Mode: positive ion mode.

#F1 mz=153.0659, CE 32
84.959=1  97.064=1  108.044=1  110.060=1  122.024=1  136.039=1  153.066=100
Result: The ion is C7H9N2O2+. May be an in-source fragment. Estimated probability 1.00. Eluted at 2.7 min.
Annotated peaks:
  97.064 = C6H9O+ (CN2O lost)
  108.044 = C6H6NO+ (CH3NO lost)
  110.060 = C6H8NO+ (HNCO lost)
  122.024 = C6H4NO2+ (CH5N lost)
  136.039 = C7H6NO2+ (NH3 lost)
  153.066 = C7H9N2O2+ precursor

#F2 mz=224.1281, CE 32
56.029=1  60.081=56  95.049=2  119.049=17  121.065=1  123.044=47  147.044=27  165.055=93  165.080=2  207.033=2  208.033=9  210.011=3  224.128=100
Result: The ion is C12H18NO3+. Estimated probability 1.00. Eluted at 2.7 min.
Annotated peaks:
  60.081 = C3H10N+
  119.049 = C8H7O+
  123.044 = C7H7O2+
  147.044 = C9H7O2+ (C3H11NO lost)
  165.055 = C9H9O3+ (C3H9N lost)
  224.128 = C12H18NO3+ precursor

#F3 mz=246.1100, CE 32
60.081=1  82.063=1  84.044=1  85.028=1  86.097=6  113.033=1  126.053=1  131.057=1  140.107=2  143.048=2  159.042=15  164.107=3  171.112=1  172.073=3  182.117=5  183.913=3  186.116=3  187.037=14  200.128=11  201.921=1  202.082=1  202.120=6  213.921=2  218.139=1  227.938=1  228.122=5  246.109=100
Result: The ion is C12H17NNaO3+. This ion alone may not settle the call. Estimated probability 0.98. Eluted at 2.7 min.
Annotated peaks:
  60.081 = C3H10N+
  84.044 = C4H6NO+
  85.028 = C4H5O2+
  86.097 = C5H12N+
  126.053 = C4H9NNaO2+
  140.107 = C8H14NO+
  143.048 = C10H7O+
  159.042 = C8H8NaO2+ (C4H9NO lost)
  164.107 = C10H14NO+ (C2H3NaO2 lost)
  172.073 = C9H11NNaO+ (C3H6O2 lost)
  182.117 = C10H16NO2+ (C2HNaO lost)
  187.037 = C9H8NaO3+ (C3H9N lost)
  202.120 = C11H17NNaO+ (CO2 lost)
  246.109 = C12H17NNaO3+ precursor

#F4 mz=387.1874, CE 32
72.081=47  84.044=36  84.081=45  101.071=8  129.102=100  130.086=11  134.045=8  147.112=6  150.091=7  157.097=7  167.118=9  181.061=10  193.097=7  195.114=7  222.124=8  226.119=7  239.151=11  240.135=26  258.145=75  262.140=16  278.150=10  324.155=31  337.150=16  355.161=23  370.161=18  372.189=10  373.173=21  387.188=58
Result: The ion is C16H27N4O7+. Estimated probability 0.98. Eluted at 2.7 min.
Annotated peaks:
  72.081 = C4H10N+
  84.044 = C4H6NO+
  84.081 = C5H10N+
  101.071 = C4H9N2O+
  129.102 = C6H13N2O+
  130.086 = C6H12NO2+
  134.045 = C4H8NO4+
  147.112 = C6H15N2O2+
  150.091 = C9H12NO+
  157.097 = C7H13N2O2+
  167.118 = C9H15N2O+
  181.061 = C8H9N2O3+
  193.097 = C10H13N2O2+
  222.124 = C11H16N3O2+
  226.119 = C10H16N3O3+
  239.151 = C11H19N4O2+
  240.135 = C11H18N3O3+
  258.145 = C11H20N3O4+
  262.140 = C10H20N3O5+
  278.150 = C14H20N3O3+
  324.155 = C15H22N3O5+ (CH5NO2 lost)
  337.150 = C15H21N4O5+ (CH6O2 lost)
  355.161 = C15H23N4O6+ (CH4O lost)
  370.161 = C16H24N3O7+ (NH3 lost)
  373.173 = C15H25N4O7+ (CH2 lost)
  387.188 = C16H27N4O7+ precursor

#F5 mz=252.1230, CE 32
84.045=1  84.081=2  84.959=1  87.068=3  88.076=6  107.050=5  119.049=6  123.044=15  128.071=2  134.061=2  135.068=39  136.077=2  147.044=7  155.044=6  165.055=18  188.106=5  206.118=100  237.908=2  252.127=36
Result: Ion C13H18NO4+, likely [M+H]+ of C13H17NO4; structure open. Estimated probability 0.99. Eluted at 2.7 min.
Annotated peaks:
  88.076 = C4H10NO+
  107.050 = C7H7O+
  119.049 = C8H7O+
  123.044 = C7H7O2+
  135.068 = C8H9NO+•
  147.044 = C9H7O2+
  165.055 = C9H9O3+ (C4H9NO lost)
  188.106 = C12H14NO+ (CH2O2 + H2O lost)
  206.118 = C12H16NO2+ (CH2O2 lost)
Chance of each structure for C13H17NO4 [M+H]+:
  CC(=O)C(C)NC(Cc1ccc(O)cc1)C(=O)O (in silico) 17%
  CC(C)(C=O)NC(Cc1ccc(O)cc1)C(=O)O (in silico) 3%
  none of these 80%

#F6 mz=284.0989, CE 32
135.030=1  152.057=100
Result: Ion C10H14N5O5+, likely [M+H]+ of C10H13N5O5; structure open. Estimated probability 0.97. Eluted at 2.8 min.
Annotated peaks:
  152.057 = C5H6N5O+
Chance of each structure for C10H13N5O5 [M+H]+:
  Guanosine, Nc1nc2c(ncn2C2OC(CO)C(O)C2O)c(=O)[nH]1 28%
  Crotonoside, Nc1nc(O)nc2c1ncn2C1OC(CO)C(O)C1O 4%
  none of these 68%

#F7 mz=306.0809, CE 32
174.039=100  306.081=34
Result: The ion is C10H13N5NaO5+. This ion alone may not settle the call. Estimated probability 0.94. Eluted at 2.8 min.
Annotated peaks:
  174.039 = C5H5N5NaO+
  306.081 = C10H13N5NaO5+ precursor

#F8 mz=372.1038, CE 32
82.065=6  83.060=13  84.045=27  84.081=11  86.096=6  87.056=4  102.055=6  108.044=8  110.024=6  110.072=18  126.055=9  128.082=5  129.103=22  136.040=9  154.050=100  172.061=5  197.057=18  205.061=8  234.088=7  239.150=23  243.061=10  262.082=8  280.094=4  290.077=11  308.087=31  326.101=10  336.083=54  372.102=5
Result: Tentative composition C14H18N3O9+. Estimated probability 0.83. Eluted at 2.8 min.
Annotated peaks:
  82.065 = C5H8N+
  83.060 = C4H7N2+
  84.045 = C4H6NO+
  84.081 = C5H10N+
  86.096 = C5H12N+
  87.056 = C3H7N2O+
  102.055 = C4H8NO2+
  108.044 = C6H6NO+
  110.024 = C5H4NO2+
  110.072 = C5H8N3+
  126.055 = C6H8NO2+
  128.082 = C5H10N3O+
  129.103 = C6H13N2O+
  136.040 = C7H6NO2+
  154.050 = C7H8NO3+
  172.061 = C7H10NO4+
  197.057 = C8H9N2O4+
  205.061 = C10H9N2O3+
  234.088 = C11H12N3O3+
  243.061 = C9H11N2O6+
  262.082 = C12H12N3O4+
  290.077 = C13H12N3O5+ (CH6O4 lost)
  308.087 = C13H14N3O6+ (CH2O2 + H2O lost)
  336.083 = C14H14N3O7+ (2 H2O lost)
  372.102 = C14H18N3O9+ precursor

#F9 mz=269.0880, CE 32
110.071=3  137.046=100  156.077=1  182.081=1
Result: The ion is C10H13N4O5+. Estimated probability 1.00. Eluted at 2.8 min.
Annotated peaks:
  137.046 = C5H5N4O+
Chance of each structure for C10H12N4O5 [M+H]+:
  Inosine, O=c1nc[nH]c2c1ncn2C1OC(CO)C(O)C1O 16%
  Allopurinol riboside, OCC1OC(n2ncc3c(O)ncnc32)C(O)C1O 7%
  none of these 77%

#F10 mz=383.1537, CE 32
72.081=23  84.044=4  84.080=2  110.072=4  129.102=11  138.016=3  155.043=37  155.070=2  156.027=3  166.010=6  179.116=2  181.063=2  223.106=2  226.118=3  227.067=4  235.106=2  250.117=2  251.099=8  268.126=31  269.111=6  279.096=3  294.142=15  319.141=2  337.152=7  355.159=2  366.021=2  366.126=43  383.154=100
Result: Ion C14H24N4NaO7+, likely [M+Na]+ of C14H24N4O7; structure open. Estimated probability 0.97. Eluted at 2.8 min.
Annotated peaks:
  72.081 = C4H10N+
  84.044 = C4H6NO+
  84.080 = C5H10N+
  110.072 = C5H8N3+
  129.102 = C6H13N2O+
  138.016 = C4H5NNaO3+
  155.043 = C4H8N2NaO3+
  155.070 = C8H11O3+
  156.027 = C4H7NNaO4+
  179.116 = C8H16N2NaO+
  223.106 = C9H16N2NaO3+
  227.067 = C9H11N2O5+
  235.106 = C10H16N2NaO3+
  250.117 = C10H17N3NaO3+
  251.099 = C7H15N4O6+
  268.126 = C10H19N3NaO4+
  269.111 = C10H18N2NaO5+
  279.096 = C11H16N2NaO5+
  294.142 = C12H21N3NaO4+ (C2H3NO3 lost)
  355.159 = C13H24N4NaO6+ (CO lost)
  366.126 = C14H21N3NaO7+ (NH3 lost)
  383.154 = C14H24N4NaO7+ precursor

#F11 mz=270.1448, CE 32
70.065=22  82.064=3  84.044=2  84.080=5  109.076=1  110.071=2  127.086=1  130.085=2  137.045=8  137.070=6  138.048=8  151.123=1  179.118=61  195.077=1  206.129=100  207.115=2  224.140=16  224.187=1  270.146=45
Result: Tentative composition C12H20N3O4+. Estimated probability 0.54. Eluted at 2.8 min.
Annotated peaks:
  70.065 = C4H8N+
  84.080 = C5H10N+
  137.070 = C7H9N2O+
  179.118 = C10H15N2O+ (C2H5NO3 lost)
  206.129 = C11H16N3O+ (CH2O2 + H2O lost)
  224.140 = C11H18N3O2+ (CH2O2 lost)
  270.146 = C12H20N3O4+ precursor

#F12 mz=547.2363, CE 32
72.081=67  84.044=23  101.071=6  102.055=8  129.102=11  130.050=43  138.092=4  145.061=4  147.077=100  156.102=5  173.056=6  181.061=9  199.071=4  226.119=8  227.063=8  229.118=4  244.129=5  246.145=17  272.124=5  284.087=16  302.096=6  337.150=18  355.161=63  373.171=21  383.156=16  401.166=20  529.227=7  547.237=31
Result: Ion C21H35N6O11+, likely [M+H]+ of C21H34N6O11; structure open. Estimated probability 0.95. Eluted at 2.8 min.
Annotated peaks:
  72.081 = C4H10N+
  84.044 = C4H6NO+
  101.071 = C4H9N2O+
  102.055 = C4H8NO2+
  129.102 = C6H13N2O+
  130.050 = C5H8NO3+
  138.092 = C8H12NO+
  145.061 = C5H9N2O3+
  147.077 = C5H11N2O3+
  156.102 = C8H14NO2+
  181.061 = C8H9N2O3+
  199.071 = C8H11N2O4+
  226.119 = C10H16N3O3+
  227.063 = C4H11N4O7+
  229.118 = C10H17N2O4+
  244.129 = C10H18N3O4+
  246.145 = C10H20N3O4+
  272.124 = C11H18N3O5+
  284.087 = C11H14N3O6+
  401.166 = C16H25N4O8+
  529.227 = C21H33N6O10+ (H2O lost)
  547.237 = C21H35N6O11+ precursor
Chance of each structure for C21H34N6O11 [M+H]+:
  CC(C)C(NC(=O)CNC(=O)C(CC(=O)O)NC(=O)C(N)CCC(=O)O)C(=O)NC(CCC(N)=O)C(=O)O (in silico) 13%
  none of these 87%

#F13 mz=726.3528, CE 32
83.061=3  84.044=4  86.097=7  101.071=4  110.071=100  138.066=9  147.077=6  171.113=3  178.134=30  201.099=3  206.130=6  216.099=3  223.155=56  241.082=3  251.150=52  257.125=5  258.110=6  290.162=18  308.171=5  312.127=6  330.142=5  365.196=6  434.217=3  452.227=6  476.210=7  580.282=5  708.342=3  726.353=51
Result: Ion C29H48N11O11+, likely [M+H]+ of C29H47N11O11; structure open. Likely class: Polypeptides. Estimated probability 0.99. Eluted at 2.8 min.
Annotated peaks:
  86.097 = C5H12N+
  101.071 = C4H9N2O+
  110.071 = C5H8N3+
  138.066 = C6H8N3O+
  147.077 = C5H11N2O3+
  178.134 = C10H16N3+
  223.155 = C11H19N4O+
  251.150 = C12H19N4O2+
  258.110 = C11H12N7O+
  290.162 = C14H20N5O2+
  312.127 = C7H18N7O7+
  726.353 = C29H48N11O11+ precursor
Chance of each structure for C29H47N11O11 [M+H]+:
  CC(C)CC(NC(=O)C(N)Cc1cnc[nH]1)C(=O)NCC(=O)NCC(=O)NC(CO)C(=O)NC(CCC(N)=O)C(=O)NC(CCC(N)=O)C(=O)O (in silico) 11%
  none of these 89%

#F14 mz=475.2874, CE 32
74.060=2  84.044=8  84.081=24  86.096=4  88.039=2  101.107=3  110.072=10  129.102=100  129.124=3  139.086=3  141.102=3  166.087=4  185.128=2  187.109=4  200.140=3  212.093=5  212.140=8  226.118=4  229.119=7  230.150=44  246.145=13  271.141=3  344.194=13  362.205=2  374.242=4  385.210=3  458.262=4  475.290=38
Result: Ion C20H39N6O7+, likely [M+H]+ of C20H38N6O7; structure open. Estimated probability 0.99. Eluted at 2.9 min.
Annotated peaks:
  84.044 = C4H6NO+
  84.081 = C5H10N+
  86.096 = C5H12N+
  110.072 = C5H8N3+
  129.102 = C6H13N2O+
  212.093 = C11H10N5+
  212.140 = C10H18N3O2+
  230.150 = C10H20N3O3+
  246.145 = C10H20N3O4+
  475.290 = C20H39N6O7+ precursor

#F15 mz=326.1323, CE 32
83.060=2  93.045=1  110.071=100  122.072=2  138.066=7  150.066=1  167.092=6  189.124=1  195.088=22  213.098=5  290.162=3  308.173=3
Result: Ion C12H21N3NaO6+, likely [M+Na]+ of C12H21N3O6; structure open. This ion alone may not settle the call. Estimated probability 0.93. Eluted at 2.9 min.
Annotated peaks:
  110.071 = C5H8N3+
  138.066 = C6H8N3O+
  167.092 = C6H15O5+

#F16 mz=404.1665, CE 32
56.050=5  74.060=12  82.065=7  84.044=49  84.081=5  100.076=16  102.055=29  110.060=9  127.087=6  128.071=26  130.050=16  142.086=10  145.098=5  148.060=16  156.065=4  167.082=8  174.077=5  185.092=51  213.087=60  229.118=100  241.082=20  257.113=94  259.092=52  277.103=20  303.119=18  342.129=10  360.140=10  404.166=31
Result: Ion C16H26N3O9+, likely [M+H]+ of C16H25N3O9; structure open. Estimated probability 0.77. Eluted at 2.9 min.
Annotated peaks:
  56.050 = C3H6N+
  74.060 = C3H8NO+
  82.065 = C5H8N+
  84.044 = C4H6NO+
  84.081 = C5H10N+
  100.076 = C5H10NO+
  102.055 = C4H8NO2+
  110.060 = C6H8NO+
  127.087 = C6H11N2O+
  128.071 = C6H10NO2+
  130.050 = C5H8NO3+
  142.086 = C7H12NO2+
  145.098 = C6H13N2O2+
  148.060 = C5H10NO4+
  156.065 = C7H10NO3+
  167.082 = C8H11N2O2+
  174.077 = C7H12NO4+
  185.092 = C8H13N2O3+
  213.087 = C9H13N2O4+
  229.118 = C10H17N2O4+
  241.082 = C10H13N2O5+
  257.113 = C11H17N2O5+
  259.092 = C10H15N2O6+
  277.103 = C10H17N2O7+
  303.119 = C12H19N2O7+
  342.129 = C14H20N3O7+ (C2H6O2 lost)
  360.140 = C14H22N3O8+ (C2H4O lost)
  404.166 = C16H26N3O9+ precursor

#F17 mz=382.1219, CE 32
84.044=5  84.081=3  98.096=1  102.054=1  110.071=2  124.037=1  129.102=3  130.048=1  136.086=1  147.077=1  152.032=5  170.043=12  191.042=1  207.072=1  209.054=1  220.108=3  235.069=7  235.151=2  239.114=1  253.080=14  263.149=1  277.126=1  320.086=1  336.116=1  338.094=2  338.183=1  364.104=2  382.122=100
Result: Ion C14H21N3NaO8+, likely [M+Na]+ of C14H21N3O8; structure open. Estimated probability 0.98. Eluted at 2.9 min.
Annotated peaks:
  84.044 = C4H6NO+
  84.081 = C5H10N+
  98.096 = C6H12N+
  102.054 = C4H8NO2+
  110.071 = C5H8N3+
  124.037 = C4H7NNaO2+
  129.102 = C6H13N2O+
  130.048 = C3H9NNaO3+
  147.077 = C5H11N2O3+
  152.032 = C5H7NNaO3+
  170.043 = C5H9NNaO4+
  191.042 = C7H8N2NaO3+
  209.054 = C7H10N2NaO4+
  220.108 = C11H14N3O2+
  235.069 = C9H12N2NaO4+
  239.114 = C9H19O7+
  253.080 = C9H14N2NaO5+
  320.086 = C12H15N3NaO6+ (C2H6O2 lost)
  336.116 = C13H19N3NaO6+ (CH2O2 lost)
  382.122 = C14H21N3NaO8+ precursor
Chance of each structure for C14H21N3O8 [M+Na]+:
  CC(O)C(NC(=O)C1CCC(=O)N1)C(=O)NC(CCC(=O)O)C(=O)O (in silico) 15%
  CC=C(NC(=O)C(NC=O)C(C)O)C(=O)NC(CCC(=O)O)C(=O)O (in silico) 3%
  none of these 82%

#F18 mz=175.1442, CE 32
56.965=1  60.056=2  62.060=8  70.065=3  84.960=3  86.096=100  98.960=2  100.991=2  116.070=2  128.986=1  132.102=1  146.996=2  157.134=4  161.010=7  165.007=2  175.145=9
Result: Ion C8H19N2O2+, likely [M+H]+ of C8H18N2O2; structure open. Estimated probability 0.98. Eluted at 2.9 min.
Annotated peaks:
  62.060 = C2H8NO+
  86.096 = C5H12N+ (C3H7NO2 lost)
  175.145 = C8H19N2O2+ precursor
Chance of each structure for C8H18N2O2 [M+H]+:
  2-aminoethyl (2S)-2-amino-4-methylpentanoate, CC(C)CC(N)C(=O)OCCN 36%
  2-amino-N-(2-hydroxyethyl)-4-methylpentanamide, CC(C)CC(N)C(=O)NCCO 5%
  2-aminoethyl (2S,3S)-2-amino-3-methylpentanoate, CCC(C)C(N)C(=O)OCCN 3%
  none of these 56%

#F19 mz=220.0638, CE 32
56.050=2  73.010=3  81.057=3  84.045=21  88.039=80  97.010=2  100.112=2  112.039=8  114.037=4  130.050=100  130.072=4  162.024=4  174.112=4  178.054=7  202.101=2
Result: Ion C8H14NO4S+, likely [M+H]+ of C8H13NO4S; structure open. Likely class: Carboxylic acids and derivatives. Estimated probability 0.97. Eluted at 2.9 min.
Annotated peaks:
  84.045 = C4H6NO+
  88.039 = C3H6NO2+
  112.039 = C5H6NO2+
  130.050 = C5H8NO3+ (C3H6OS lost)
  178.054 = C6H12NO3S+ (C2H2O lost)
Chance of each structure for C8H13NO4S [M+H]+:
  N-acetylalliin, C=CCS(=O)CC(NC(C)=O)C(=O)O 13%
  none of these 87%

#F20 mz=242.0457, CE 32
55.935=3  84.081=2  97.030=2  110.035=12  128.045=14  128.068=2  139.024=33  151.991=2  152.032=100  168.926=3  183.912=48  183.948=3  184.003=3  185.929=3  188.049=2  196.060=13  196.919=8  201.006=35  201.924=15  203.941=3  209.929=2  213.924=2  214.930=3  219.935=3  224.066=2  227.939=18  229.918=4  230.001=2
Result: Ion C8H13NNaO4S+, likely [M+Na]+ of C8H13NO4S; structure open. This ion alone may not settle the call. Estimated probability 0.92. Eluted at 2.9 min.
Annotated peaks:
  152.032 = C5H7NNaO3+ (C3H6OS lost)

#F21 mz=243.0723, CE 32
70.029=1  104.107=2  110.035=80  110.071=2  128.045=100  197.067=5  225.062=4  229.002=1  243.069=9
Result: The ion is C8H11N4O5+. Likely class: Carboxylic acids and derivatives. Estimated probability 1.00. Eluted at 2.9 min.
Annotated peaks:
  110.035 = C4H4N3O+
  128.045 = C4H6N3O2+
  197.067 = C7H9N4O3+ (CH2O2 lost)

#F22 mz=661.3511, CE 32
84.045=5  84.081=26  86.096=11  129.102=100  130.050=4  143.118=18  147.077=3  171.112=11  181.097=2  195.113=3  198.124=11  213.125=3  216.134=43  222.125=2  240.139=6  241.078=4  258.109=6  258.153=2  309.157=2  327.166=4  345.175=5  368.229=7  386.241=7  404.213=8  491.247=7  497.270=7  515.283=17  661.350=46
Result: Ion C27H49N8O11+, likely [M+H]+ of C27H48N8O11; structure open. Estimated probability 0.99. Eluted at 3.0 min.
Annotated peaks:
  84.045 = C4H6NO+
  84.081 = C5H10N+
  86.096 = C5H12N+
  129.102 = C6H13N2O+
  130.050 = C5H8NO3+
  143.118 = C7H15N2O+
  171.112 = C8H15N2O2+
  198.124 = C9H16N3O2+
  216.134 = C9H18N3O3+
  240.139 = C16H18NO+
  258.109 = C10H16N3O5+
  386.241 = C17H32N5O5+
  404.213 = C15H34NO11+
  491.247 = C19H35N6O9+
  515.283 = C22H39N6O8+
  661.350 = C27H49N8O11+ precursor

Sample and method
Species: Homo sapiens
Acquired on: Thermo Q Exactive HF-X Orbitrap
Preparation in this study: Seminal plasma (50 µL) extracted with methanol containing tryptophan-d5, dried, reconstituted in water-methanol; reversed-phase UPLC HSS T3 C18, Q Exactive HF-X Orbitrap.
Sample metadata: clinical group: normal semen quality; material: seminal plasma; birth outcome: Live birth; seminal quality: NSQ
Title: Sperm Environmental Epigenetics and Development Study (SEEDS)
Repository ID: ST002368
